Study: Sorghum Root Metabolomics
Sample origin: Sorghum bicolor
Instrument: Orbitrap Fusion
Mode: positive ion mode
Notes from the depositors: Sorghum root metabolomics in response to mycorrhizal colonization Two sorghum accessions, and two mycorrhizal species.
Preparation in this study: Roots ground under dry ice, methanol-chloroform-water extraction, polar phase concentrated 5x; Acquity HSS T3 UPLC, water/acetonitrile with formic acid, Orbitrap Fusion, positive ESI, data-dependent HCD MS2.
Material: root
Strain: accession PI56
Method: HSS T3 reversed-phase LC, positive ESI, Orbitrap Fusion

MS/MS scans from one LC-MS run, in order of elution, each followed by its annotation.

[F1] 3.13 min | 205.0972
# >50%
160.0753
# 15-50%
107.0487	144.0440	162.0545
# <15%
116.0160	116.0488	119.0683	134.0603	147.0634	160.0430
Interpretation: Ion C11H13N2O2+, likely [M+H]+ of C11H12N2O2; structure open. Confidence 0.94.
Fragment ions: m/z 107.0487 C7H7O+ (loss of C4H6N2O) | m/z 116.0488 C8H6N+ (loss of C3H7NO2) | m/z 144.0440 C9H6NO+ (loss of C2H7NO) | m/z 160.0753 C10H10NO+ (loss of CH3NO) | m/z 162.0545 C9H8NO2+ (loss of C2H5N)

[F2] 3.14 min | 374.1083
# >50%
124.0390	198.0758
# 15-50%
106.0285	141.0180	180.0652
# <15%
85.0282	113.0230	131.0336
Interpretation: The ion is C15H20NO10+. Class: Organooxygen compounds. Confidence 1.00.
Fragment ions: m/z 85.0282 C4H5O2+ | m/z 106.0285 C6H4NO+ | m/z 113.0230 C5H5O3+ | m/z 124.0390 C6H6NO2+ | m/z 141.0180 C6H5O4+ | m/z 180.0652 C9H10NO3+ (loss of C6H10O7) | m/z 198.0758 C9H12NO4+ (loss of C6H8O6)

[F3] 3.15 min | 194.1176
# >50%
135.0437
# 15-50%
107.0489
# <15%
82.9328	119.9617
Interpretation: The ion is C11H16NO2+. Confidence 0.99.
Fragment ions: m/z 107.0489 C7H7O+ (loss of C4H9NO) | m/z 135.0437 C8H7O2+ (loss of C3H9N)

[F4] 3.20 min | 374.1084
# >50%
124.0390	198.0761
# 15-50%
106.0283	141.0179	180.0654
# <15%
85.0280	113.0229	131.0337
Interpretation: The ion is C15H20NO10+. Class: Organooxygen compounds. Confidence 1.00.
Fragment ions: m/z 85.0280 C4H5O2+ | m/z 106.0283 C6H4NO+ | m/z 113.0229 C5H5O3+ | m/z 124.0390 C6H6NO2+ | m/z 141.0179 C6H5O4+ | m/z 180.0654 C9H10NO3+ (loss of C6H10O7) | m/z 198.0761 C9H12NO4+ (loss of C6H8O6)

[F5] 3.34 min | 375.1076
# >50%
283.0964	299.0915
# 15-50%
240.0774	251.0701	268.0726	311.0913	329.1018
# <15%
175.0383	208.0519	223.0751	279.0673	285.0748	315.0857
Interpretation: Ion C19H19O8+, likely [M+H]+ of C19H18O8; structure open. Confidence 0.86.
Structure candidates for C19H18O8 [M+H]+, most likely first: COc1cc(C2Oc3c(OC)cc(C(=O)C(=O)O)cc3C2CO)ccc1O (in silico): 0.16 | something else: 0.84
Fragment ions: m/z 175.0383 C10H7O3+ | m/z 223.0751 C15H11O2+ (loss of C4H8O6) | m/z 240.0774 C15H12O3+• | m/z 251.0701 C16H11O3+ (loss of C3H8O5) | m/z 268.0726 C16H12O4+• | m/z 283.0964 C17H15O4+ (loss of C2H4O4) | m/z 285.0748 C16H13O5+ (loss of C3H6O3) | m/z 299.0915 C17H15O5+ (loss of C2H4O3) | m/z 311.0913 C18H15O5+ (loss of CH2O2 + H2O) | m/z 315.0857 C17H15O6+ (loss of C2H4O2) | m/z 329.1018 C18H17O6+ (loss of CH2O2)

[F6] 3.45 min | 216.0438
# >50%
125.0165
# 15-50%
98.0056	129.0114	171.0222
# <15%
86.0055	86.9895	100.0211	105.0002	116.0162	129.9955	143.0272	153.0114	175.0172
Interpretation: Ion C7H10N3O3S+, likely [M+H]+ of C7H9N3O3S; structure open. Confidence 0.92.
Structure candidates for C7H9N3O3S [M+H]+, most likely first: 2-(2-acetamido-1,3-thiazol-4-yl)-2-aminoacetic acid, CC(=O)Nc1nc(C(N)C(=O)O)cs1: 0.06 | NC(=O)CNc1nc(CC(=O)O)cs1: 0.06 | something else: 0.88
Fragment ions: m/z 86.0055 C3H4NS+ (loss of C4H6N2O3) | m/z 98.0056 C4H4NS+ (loss of C3H6N2O3) | m/z 116.0162 C4H6NOS+ (loss of C3H4N2O2) | m/z 125.0165 C5H5N2S+ (loss of C2H5NO3) | m/z 129.0114 C4H5N2OS+ (loss of C3H5NO2) | m/z 129.9955 C4H4NO2S+ (loss of C3H6N2O) | m/z 143.0272 C5H7N2OS+ (loss of C2H3NO2) | m/z 171.0222 C6H7N2O2S+ (loss of CH3NO) | m/z 175.0172 C5H7N2O3S+ (loss of C2H3N)

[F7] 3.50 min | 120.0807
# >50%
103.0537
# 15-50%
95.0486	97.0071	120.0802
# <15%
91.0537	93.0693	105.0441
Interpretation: The ion is C8H10N+. Confidence 1.00.
Fragment ions: m/z 91.0537 C7H7+ (loss of CH3N) | m/z 93.0693 C7H9+ (loss of HCN) | m/z 103.0537 C8H7+ (loss of NH3) | m/z 120.0802 C8H10N+ precursor

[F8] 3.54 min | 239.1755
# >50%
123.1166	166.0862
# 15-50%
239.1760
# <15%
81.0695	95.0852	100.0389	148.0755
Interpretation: Ion C13H23N2O2+, likely [M+H]+ of C13H22N2O2; structure open. Confidence 0.98.
Structure candidates for C13H22N2O2 [M+H]+, most likely first: 1-(2,2,6,6-tetramethylpiperidin-4-yl)pyrrolidine-2,5-dione, CC1(C)CC(N2C(=O)CCC2=O)CC(C)(C)N1: 0.49 | 1-(2,2,6,6-tetramethylpiperidin-4-yl)pyrrolidine-2,4-dione, CC1(C)CC(N2CC(=O)CC2=O)CC(C)(C)N1: 0.12 | 3-(2,2,6,6-tetramethylpiperidin-4-yl)pyrrolidine-2,5-dione, CC1(C)CC(C2CC(=O)NC2=O)CC(C)(C)N1: 0.04 | something else: 0.35
Fragment ions: m/z 81.0695 C6H9+ (loss of C7H14N2O2) | m/z 123.1166 C9H15+ (loss of C4H8N2O2) | m/z 166.0862 C9H12NO2+ (loss of C4H11N) | m/z 239.1760 C13H23N2O2+ precursor
